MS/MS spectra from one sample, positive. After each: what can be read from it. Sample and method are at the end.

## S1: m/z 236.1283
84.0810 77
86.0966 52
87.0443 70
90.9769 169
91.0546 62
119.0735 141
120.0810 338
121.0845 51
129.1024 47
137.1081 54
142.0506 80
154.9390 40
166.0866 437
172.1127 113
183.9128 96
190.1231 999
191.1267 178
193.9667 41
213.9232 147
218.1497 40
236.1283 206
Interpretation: Ion formula C13H18NO3+; adduct and structure open. May be an in-source fragment. Estimated probability 1.00. RT = 1.1 min.
Peaks:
84.0810 C5H10N+ (loss of C8H8O3)
86.0966 C5H12N+ (loss of C8H6O3)
87.0443 C4H7O2+ (loss of C9H11NO)
91.0546 C7H7+ (loss of C6H11NO3)
119.0735 C8H9N+•
120.0810 C8H10N+ (loss of C5H8O3)
142.0506 C6H8NO3+ (loss of C7H10)
166.0866 C9H12NO2+ (loss of C4H6O)
172.1127 C12H14N+ (loss of CH2O2 + H2O)
190.1231 C12H16NO+ (loss of CH2O2)
236.1283 precursor

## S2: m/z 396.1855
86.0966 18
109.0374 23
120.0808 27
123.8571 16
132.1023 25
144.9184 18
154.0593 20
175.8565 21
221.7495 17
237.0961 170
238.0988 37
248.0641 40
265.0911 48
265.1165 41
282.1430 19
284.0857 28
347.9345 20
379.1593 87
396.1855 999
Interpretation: Ion C15H27N5NaO6+, likely [M+Na]+ of C15H27N5O6; structure open. Estimated probability 0.97. RT = 0.9 min.
Peaks:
86.0966 C5H12N+
109.0374 C3H6N2NaO+
120.0808 C8H10N+
132.1023 C6H14NO2+
154.0593 C4H9N3NaO2+
237.0961 C8H14N4NaO3+ (loss of C7H13NO3)
248.0641 C9H11N3NaO4+ (loss of C6H16N2O2)
265.0911 C9H14N4NaO4+ (loss of C6H13NO2)
265.1165 C11H18N2NaO4+ (loss of C4H9N3O2)
282.1430 C11H21N3NaO4+ (loss of C4H6N2O2)
284.0857 C9H15N3NaO6+ (loss of C6H12N2)
379.1593 C15H24N4NaO6+ (loss of NH3)
396.1855 precursor

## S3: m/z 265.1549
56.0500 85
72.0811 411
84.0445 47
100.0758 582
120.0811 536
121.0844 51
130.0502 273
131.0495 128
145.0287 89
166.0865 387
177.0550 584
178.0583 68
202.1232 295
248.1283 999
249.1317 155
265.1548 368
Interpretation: Ion formula C14H21N2O3+; adduct and structure open. Estimated probability 1.00. RT = 2.0 min.
Peaks:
56.0500 C3H6N+
72.0811 C4H10N+ (loss of C10H11NO3)
84.0445 C4H6NO+ (loss of C10H15NO2)
100.0758 C5H10NO+ (loss of C9H11NO2)
120.0811 C8H10N+ (loss of C6H11NO3)
130.0502 C5H8NO3+ (loss of C9H13N)
131.0495 C9H7O+ (loss of C5H14N2O2)
145.0287 C9H5O2+ (loss of C5H16N2O)
166.0865 C9H12NO2+ (loss of C5H9NO)
177.0550 C10H9O3+ (loss of C4H12N2)
202.1232 C13H16NO+ (loss of CH5NO2)
248.1283 C14H18NO3+ (loss of NH3)
265.1548 precursor

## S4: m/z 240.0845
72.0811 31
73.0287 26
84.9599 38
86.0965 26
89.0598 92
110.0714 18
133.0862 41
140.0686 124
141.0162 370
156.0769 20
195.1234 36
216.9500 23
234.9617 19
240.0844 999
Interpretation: Ion C9H15NNaO5+, likely [M+Na]+ of C9H15NO5; structure open. Class: Carboxylic acids and derivatives. Estimated probability 0.99. RT = 1.3 min.
Peaks:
72.0811 C4H10N+ (loss of C5H5NaO5)
73.0287 C3H5O2+ (loss of C6H10NNaO3)
86.0965 C5H12N+ (loss of C4H3NaO5)
89.0598 C4H9O2+ (loss of C5H6NNaO3)
133.0862 C6H13O3+ (loss of C3H2NNaO2)
140.0686 C5H11NNaO2+ (loss of C4H4O3)
141.0162 C4H6NaO4+ (loss of C5H9NO)
240.0844 precursor
Candidates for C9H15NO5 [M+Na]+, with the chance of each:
2-(3-carboxypropanoylamino)-3-methylbutanoic acid, CC(C)C(NC(=O)CCC(=O)O)C(=O)O 24%
other 76%

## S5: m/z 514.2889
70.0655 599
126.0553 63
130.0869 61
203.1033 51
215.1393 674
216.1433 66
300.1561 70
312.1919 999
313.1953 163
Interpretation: Ion C23H40N5O8+, likely [M+H]+ of C23H39N5O8; structure open. Estimated probability 0.97. RT = 2.0 min.
Peaks:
70.0655 C4H8N+
126.0553 C6H8NO2+
130.0869 C6H12NO2+
203.1033 C8H15N2O4+
215.1393 C10H19N2O3+
300.1561 C13H22N3O5+
312.1919 C15H26N3O4+
Candidates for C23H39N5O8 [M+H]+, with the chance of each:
CC(C)C(NC(=O)C1CCCN1C(=O)C1CCCN1C(=O)C(NC(=O)C(N)C(C)O)C(C)O)C(=O)O (in silico) 22%
other 78%

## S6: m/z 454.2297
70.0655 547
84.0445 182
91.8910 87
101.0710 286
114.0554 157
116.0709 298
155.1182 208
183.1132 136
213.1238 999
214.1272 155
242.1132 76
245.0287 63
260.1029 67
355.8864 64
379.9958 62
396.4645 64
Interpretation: Ion C20H32N5O7+, likely [M+H]+ of C20H31N5O7; structure open. Estimated probability 0.95. RT = 1.8 min.
Peaks:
70.0655 C4H8N+
84.0445 C4H6NO+
101.0710 C4H9N2O+
114.0554 C5H8NO2+
116.0709 C5H10NO2+
155.1182 C8H15N2O+
183.1132 C9H15N2O2+
213.1238 C10H17N2O3+
242.1132 C10H16N3O4+
260.1029 C13H14N3O3+ (loss of C7H18N2O4)
Candidates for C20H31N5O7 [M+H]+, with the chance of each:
CC(=O)NC(C)C(=O)NC(CCC(N)=O)C(=O)N1CCCC1C(=O)N1CCCC1C(=O)O (in silico) 22%
other 78%

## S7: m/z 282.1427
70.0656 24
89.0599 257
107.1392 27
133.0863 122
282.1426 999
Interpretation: Ion C11H21N3NaO4+, likely [M+Na]+ of C11H21N3O4; structure open. Another ion of the same compound would help confirm this. Estimated probability 0.91. RT = 1.9 min.
Peaks:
70.0656 C4H8N+
89.0599 C4H9O2+ (loss of C7H12N3NaO2)
133.0863 C6H13O3+ (loss of C5H8N3NaO)
282.1426 precursor

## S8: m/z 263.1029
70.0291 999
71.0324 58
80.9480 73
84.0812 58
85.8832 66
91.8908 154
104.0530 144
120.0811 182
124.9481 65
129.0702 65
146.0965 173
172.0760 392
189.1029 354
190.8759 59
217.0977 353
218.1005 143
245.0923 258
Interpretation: Ion C13H15N2O4+, likely [M+H]+ of C13H14N2O4; structure open. Estimated probability 0.96. RT = 1.8 min.
Peaks:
70.0291 C3H4NO+ (loss of C10H11NO3)
84.0812 C5H10N+ (loss of C8H5NO4)
120.0811 C8H10N+ (loss of C5H5NO4)
129.0702 C10H9+ (loss of C3H6N2O4)
146.0965 C10H12N+ (loss of C3H3NO4)
172.0760 C11H10NO+ (loss of C2H5NO3)
189.1029 C11H13N2O+ (loss of C2H2O3)
217.0977 C12H13N2O2+ (loss of CH2O2)
245.0923 C13H13N2O3+ (loss of H2O)
Candidates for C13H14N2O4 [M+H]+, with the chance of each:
O=C(O)CC1NC(=O)C(Cc2ccccc2)NC1=O 24%
2-(3-amino-2,5-dioxopyrrolidin-1-yl)-3-phenylpropanoic acid, NC1CC(=O)N(C(Cc2ccccc2)C(=O)O)C1=O 4%
6-amino-3-benzyl-1,4-oxazocane-2,5,8-trione, NC1CC(=O)OC(=O)C(Cc2ccccc2)NC1=O 4%
5-benzyl-1-methyl-3,6-dioxopiperazine-2-carboxylic acid, CN1C(=O)C(Cc2ccccc2)NC(=O)C1C(=O)O 4%
other 64%

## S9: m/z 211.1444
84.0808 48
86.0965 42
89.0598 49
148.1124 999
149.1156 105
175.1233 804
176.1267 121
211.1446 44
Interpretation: Ion formula C11H19N2O2+; adduct and structure open. Estimated probability 0.99. RT = 1.0 min.
Peaks:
84.0808 C5H10N+ (loss of C6H9NO2)
86.0965 C5H12N+ (loss of C6H7NO2)
148.1124 C10H14N+ (loss of CH5NO2)
175.1233 C11H15N2+ (loss of 2 H2O)
211.1446 precursor

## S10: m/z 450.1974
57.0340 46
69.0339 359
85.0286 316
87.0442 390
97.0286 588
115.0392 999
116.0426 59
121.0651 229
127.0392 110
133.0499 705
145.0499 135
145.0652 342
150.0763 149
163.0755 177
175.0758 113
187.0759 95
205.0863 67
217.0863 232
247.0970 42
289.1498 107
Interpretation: [M+NH4]+ of C19H28O11: osmanthuside H, OCC1(O)COC(OCC2OC(OCCc3ccc(O)cc3)C(O)C(O)C2O)C1O, or an isomer much like it. Estimated probability 0.92. RT = 2.1 min.
Peaks:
57.0340 C3H5O+
69.0339 C4H5O+
85.0286 C4H5O2+
87.0442 C4H7O2+
97.0286 C5H5O2+
115.0392 C5H7O3+
121.0651 C8H9O+
127.0392 C6H7O3+
133.0499 C5H9O4+
145.0499 C6H9O4+
145.0652 C10H9O+
150.0763 C5H12NO4+
163.0755 C10H11O2+
175.0758 C11H11O2+
187.0759 C12H11O2+
205.0863 C12H13O3+
217.0863 C13H13O3+
247.0970 C14H15O4+

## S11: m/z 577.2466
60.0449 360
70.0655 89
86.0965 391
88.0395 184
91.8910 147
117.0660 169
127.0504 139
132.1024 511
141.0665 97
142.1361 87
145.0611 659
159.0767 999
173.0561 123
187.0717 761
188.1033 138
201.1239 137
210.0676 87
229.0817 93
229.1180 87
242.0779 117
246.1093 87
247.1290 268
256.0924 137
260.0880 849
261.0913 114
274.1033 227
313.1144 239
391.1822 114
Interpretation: Ion C22H37N6O12+, likely [M+H]+ of C22H36N6O12; structure open. Estimated probability 0.98. RT = 1.4 min.
Peaks:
60.0449 C2H6NO+
70.0655 C4H8N+
86.0965 C5H12N+
88.0395 C3H6NO2+
117.0660 C4H9N2O2+
127.0504 C5H7N2O2+
132.1024 C6H14NO2+
141.0665 C6H9N2O2+
145.0611 C5H9N2O3+
159.0767 C6H11N2O3+
173.0561 C6H9N2O4+
187.0717 C7H11N2O4+
188.1033 C7H14N3O3+
201.1239 C9H17N2O3+
229.0817 C9H13N2O5+
229.1180 C10H17N2O4+
242.0779 C9H12N3O5+
246.1093 C9H16N3O5+
247.1290 C10H19N2O5+
256.0924 C10H14N3O5+
260.0880 C9H14N3O6+
274.1033 C10H16N3O6+

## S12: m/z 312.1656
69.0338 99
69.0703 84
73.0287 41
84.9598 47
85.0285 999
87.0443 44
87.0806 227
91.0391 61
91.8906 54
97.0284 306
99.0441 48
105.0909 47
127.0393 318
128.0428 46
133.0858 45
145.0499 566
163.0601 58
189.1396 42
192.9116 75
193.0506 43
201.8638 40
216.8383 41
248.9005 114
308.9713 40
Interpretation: Ion C12H26NO8+, likely [M+NH4]+ of C12H22O8; structure open. Estimated probability 0.96. RT = 1.7 min.
Peaks:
69.0338 C4H5O+
69.0703 C5H9+
73.0287 C3H5O2+
85.0285 C4H5O2+
87.0443 C4H7O2+
87.0806 C5H11O+
91.0391 C3H7O3+
97.0284 C5H5O2+
99.0441 C5H7O2+
105.0909 C5H13O2+
127.0393 C6H7O3+ (loss of C6H19NO5)
133.0858 C6H13O3+ (loss of C6H13NO5)
145.0499 C6H9O4+ (loss of C6H17NO4)
163.0601 C6H11O5+ (loss of C6H15NO3)

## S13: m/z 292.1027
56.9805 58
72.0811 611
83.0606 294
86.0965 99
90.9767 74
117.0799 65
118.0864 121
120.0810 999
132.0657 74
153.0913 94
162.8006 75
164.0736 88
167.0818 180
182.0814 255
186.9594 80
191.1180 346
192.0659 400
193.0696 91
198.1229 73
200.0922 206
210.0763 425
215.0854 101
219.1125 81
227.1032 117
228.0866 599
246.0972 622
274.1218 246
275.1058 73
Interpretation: Ion C11H18NO8+, likely [M+H]+ of C11H17NO8; structure open. Estimated probability 0.98. RT = 0.9 min.
Peaks:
72.0811 C4H10N+
86.0965 C5H12N+
118.0864 C5H12NO2+ (loss of C6H6O6)
120.0810 C8H10N+ (loss of C3H8O8)
132.0657 C5H10NO3+ (loss of C6H8O5)
153.0913 C9H13O2+ (loss of C2H5NO6)
182.0814 C9H12NO3+ (loss of C2H6O5)
192.0659 C10H10NO3+ (loss of CH8O5)
200.0922 C9H14NO4+ (loss of C2H4O4)
210.0763 C10H12NO4+ (loss of CH6O4)
228.0866 C10H14NO5+ (loss of CH2O2 + H2O)
246.0972 C10H16NO6+ (loss of CH2O2)

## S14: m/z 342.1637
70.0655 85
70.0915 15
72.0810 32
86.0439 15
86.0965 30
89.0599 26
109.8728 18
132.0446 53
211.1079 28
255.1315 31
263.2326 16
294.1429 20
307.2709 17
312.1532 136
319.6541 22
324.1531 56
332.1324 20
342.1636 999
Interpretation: Ion C13H25N3NaO6+, likely [M+Na]+ of C13H25N3O6; structure open. Estimated probability 0.94. RT = 1.0 min.
Peaks:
70.0655 C4H8N+
72.0810 C4H10N+
86.0965 C5H12N+
89.0599 C4H9O2+
132.0446 C8H6NO+
211.1079 C10H15N2O3+ (loss of C3H10NNaO3)
255.1315 C10H20N2NaO4+ (loss of C3H5NO2)
294.1429 C12H21N3NaO4+ (loss of CH4O2)
312.1532 C12H23N3NaO5+ (loss of CH2O)
324.1531 C13H23N3NaO5+ (loss of H2O)
342.1636 precursor

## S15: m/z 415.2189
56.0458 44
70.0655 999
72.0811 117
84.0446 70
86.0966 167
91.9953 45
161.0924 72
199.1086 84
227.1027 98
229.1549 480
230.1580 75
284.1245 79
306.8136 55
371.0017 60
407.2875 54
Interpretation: Ion C18H31N4O7+, likely [M+H]+ of C18H30N4O7; structure open. Estimated probability 0.95. RT = 1.9 min.
Peaks:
70.0655 C4H8N+
72.0811 C4H10N+
84.0446 C4H6NO+
86.0966 C5H12N+
161.0924 C6H13N2O3+
199.1086 C9H15N2O3+
227.1027 C10H15N2O4+ (loss of C8H16N2O3)
229.1549 C11H21N2O3+ (loss of C7H10N2O4)
284.1245 C12H18N3O5+ (loss of C6H13NO2)

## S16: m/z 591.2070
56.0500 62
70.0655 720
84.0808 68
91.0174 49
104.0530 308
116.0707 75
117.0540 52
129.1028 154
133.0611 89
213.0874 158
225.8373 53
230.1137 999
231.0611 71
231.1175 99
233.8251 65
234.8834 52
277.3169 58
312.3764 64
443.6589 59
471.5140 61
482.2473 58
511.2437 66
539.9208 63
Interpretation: Ion C22H35N6O11S+, likely [M+H]+ of C22H34N6O11S; structure open. Estimated probability 0.96. RT = 0.8 min.
Peaks:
56.0500 C3H6N+
70.0655 C4H8N+
84.0808 C5H10N+
104.0530 C4H10NS+
116.0707 C5H10NO2+
117.0540 C5H9O3+
129.1028 C6H13N2O+
133.0611 C4H9N2O3+
213.0874 C9H13N2O4+
230.1137 C9H16N3O4+
231.0611 C8H11N2O6+
Candidates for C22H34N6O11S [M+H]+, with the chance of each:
CSCCC(NC(=O)C(CC(=O)O)NC(=O)C(N)CC(=O)O)C(=O)N1CCCC1C(=O)NC(CC(N)=O)C(=O)O (in silico) 19%
other 81%

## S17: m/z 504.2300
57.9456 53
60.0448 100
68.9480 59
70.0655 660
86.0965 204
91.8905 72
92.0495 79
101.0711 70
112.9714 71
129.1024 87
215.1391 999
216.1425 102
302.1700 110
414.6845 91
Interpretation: Ion C20H34N5O10+, likely [M+H]+ of C20H33N5O10; structure open. Class: Polypeptides. Estimated probability 0.95. RT = 0.8 min.
Peaks:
60.0448 C2H6NO+
70.0655 C4H8N+
86.0965 C5H12N+
92.0495 C6H6N+
101.0711 C4H9N2O+
129.1024 C6H13N2O+
215.1391 C10H19N2O3+
Candidates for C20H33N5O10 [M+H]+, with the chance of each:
CC(C)C(NC(=O)C1CCCN1C(=O)C(CO)NC(=O)C(CC(=O)O)NC(=O)C(N)CO)C(=O)O (in silico) 19%
other 81%

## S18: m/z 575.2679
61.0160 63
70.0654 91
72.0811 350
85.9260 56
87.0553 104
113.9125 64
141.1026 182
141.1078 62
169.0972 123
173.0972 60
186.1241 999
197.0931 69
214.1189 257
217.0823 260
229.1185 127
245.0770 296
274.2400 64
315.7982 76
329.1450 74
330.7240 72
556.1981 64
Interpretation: Ion C23H39N6O11+, likely [M+H]+ of C23H38N6O11; structure open. Estimated probability 0.96. RT = 1.7 min.
Peaks:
70.0654 C4H8N+
72.0811 C4H10N+
87.0553 C3H7N2O+
141.1026 C7H13N2O+
169.0972 C8H13N2O2+
173.0972 C12H13O+
186.1241 C8H16N3O2+
197.0931 C9H13N2O3+
214.1189 C9H16N3O3+
217.0823 C8H13N2O5+
229.1185 C10H17N2O4+
245.0770 C9H13N2O6+
Candidates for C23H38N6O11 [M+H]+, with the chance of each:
CC(C)C(NC(=O)C(CCC(=O)O)NC(=O)C(CC(=O)O)NC(=O)C(NC(=O)C(N)CC(N)=O)C(C)C)C(=O)O (in silico) 21%
other 79%

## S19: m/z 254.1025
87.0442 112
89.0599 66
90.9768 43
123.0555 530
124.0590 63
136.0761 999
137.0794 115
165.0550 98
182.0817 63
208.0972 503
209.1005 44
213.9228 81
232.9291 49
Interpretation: [M+H]+ of C12H15NO5: N-Lactoyl-tyrosine (N-Lac-Tyr), CC(O)C(=O)NC(Cc1ccc(O)cc1)C(=O)O, or an isomer much like it. Estimated probability 0.91. RT = 1.5 min.
Peaks:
87.0442 C4H7O2+ (loss of C8H9NO3)
89.0599 C4H9O2+ (loss of C8H7NO3)
136.0761 C8H10NO+ (loss of C4H6O4)
165.0550 C9H9O3+ (loss of C3H7NO2)
182.0817 C9H12NO3+ (loss of C3H4O2)
208.0972 C11H14NO3+ (loss of CH2O2)
Candidates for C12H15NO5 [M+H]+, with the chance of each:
N-Lactoyl-tyrosine (N-Lac-Tyr), CC(O)C(=O)NC(Cc1ccc(O)cc1)C(=O)O 43%
other 57%

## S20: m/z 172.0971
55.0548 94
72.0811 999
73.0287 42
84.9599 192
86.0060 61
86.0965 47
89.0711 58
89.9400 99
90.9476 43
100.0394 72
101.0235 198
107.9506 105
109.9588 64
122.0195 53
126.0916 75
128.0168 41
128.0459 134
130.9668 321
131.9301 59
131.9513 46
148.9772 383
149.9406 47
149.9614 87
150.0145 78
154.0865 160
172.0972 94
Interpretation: Ion formula C8H14NO3+; adduct and structure open. May be an in-source fragment. Estimated probability 0.98. RT = 1.3 min.
Peaks:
55.0548 C4H7+ (loss of C4H7NO3)
72.0811 C4H10N+ (loss of C4H4O3)
73.0287 C3H5O2+ (loss of C5H9NO)
86.0965 C5H12N+ (loss of C3H2O3)
100.0394 C4H6NO2+ (loss of C4H8O)
101.0235 C4H5O3+ (loss of C4H9N)
126.0916 C7H12NO+ (loss of CH2O2)
154.0865 C8H12NO2+ (loss of H2O)
172.0972 precursor

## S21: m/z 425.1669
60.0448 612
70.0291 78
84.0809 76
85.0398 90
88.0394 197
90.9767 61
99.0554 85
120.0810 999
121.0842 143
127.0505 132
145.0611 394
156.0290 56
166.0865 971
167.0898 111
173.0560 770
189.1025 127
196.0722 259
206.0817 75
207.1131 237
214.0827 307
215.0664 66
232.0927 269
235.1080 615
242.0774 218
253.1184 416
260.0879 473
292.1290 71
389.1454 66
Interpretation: Ion C18H25N4O8+, likely [M+H]+ of C18H24N4O8; structure open. Estimated probability 0.98. RT = 1.2 min.
Peaks:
60.0448 C2H6NO+
70.0291 C3H4NO+
84.0809 C5H10N+
85.0398 C3H5N2O+
88.0394 C3H6NO2+
99.0554 C4H7N2O+
120.0810 C8H10N+
127.0505 C5H7N2O2+
145.0611 C5H9N2O3+
156.0290 C6H6NO4+
166.0865 C9H12NO2+
173.0560 C6H9N2O4+
189.1025 C11H13N2O+
196.0722 C8H10N3O3+
206.0817 C11H12NO3+
207.1131 C11H15N2O2+
214.0827 C8H12N3O4+
215.0664 C8H11N2O5+
232.0927 C8H14N3O5+ (loss of C10H11NO3)
235.1080 C12H15N2O3+ (loss of C6H10N2O5)
242.0774 C9H12N3O5+ (loss of C9H13NO3)
253.1184 C12H17N2O4+ (loss of C6H8N2O4)
260.0879 C9H14N3O6+ (loss of C9H11NO2)
292.1290 C14H18N3O4+ (loss of C4H7NO4)
389.1454 C18H21N4O6+ (loss of 2 H2O)
Candidates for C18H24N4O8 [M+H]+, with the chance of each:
NC(CC(=O)O)C(=O)NCC(=O)NC(CO)C(=O)NC(Cc1ccccc1)C(=O)O (in silico) 5%
NCC(=O)NC(CC(=O)O)C(=O)NC(CO)C(=O)NC(Cc1ccccc1)C(=O)O (in silico) 5%
other 90%

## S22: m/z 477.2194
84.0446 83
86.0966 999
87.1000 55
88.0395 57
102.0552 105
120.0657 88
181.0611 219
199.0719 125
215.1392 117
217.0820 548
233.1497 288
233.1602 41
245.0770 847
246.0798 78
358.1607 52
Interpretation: Ion C19H33N4O10+, likely [M+H]+ of C19H32N4O10; structure open. Estimated probability 1.00. RT = 0.8 min.
Peaks:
84.0446 C4H6NO+
86.0966 C5H12N+
88.0395 C3H6NO2+
102.0552 C4H8NO2+
120.0657 C4H10NO3+
181.0611 C8H9N2O3+
199.0719 C8H11N2O4+
215.1392 C10H19N2O3+
217.0820 C8H13N2O5+
233.1497 C10H21N2O4+
233.1602 C9H21N4O3+
245.0770 C9H13N2O6+
358.1607 C15H24N3O7+ (loss of C4H9NO3)

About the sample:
Source: Homo sapiens
Mass spectrometer: Q Exactive
Study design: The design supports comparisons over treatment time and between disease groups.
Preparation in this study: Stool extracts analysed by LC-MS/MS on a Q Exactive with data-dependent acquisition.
Sample: clinical group: Crohn's disease; material: feces; time: week 2
Study: Untargeted Metabolomics Samples UCSD
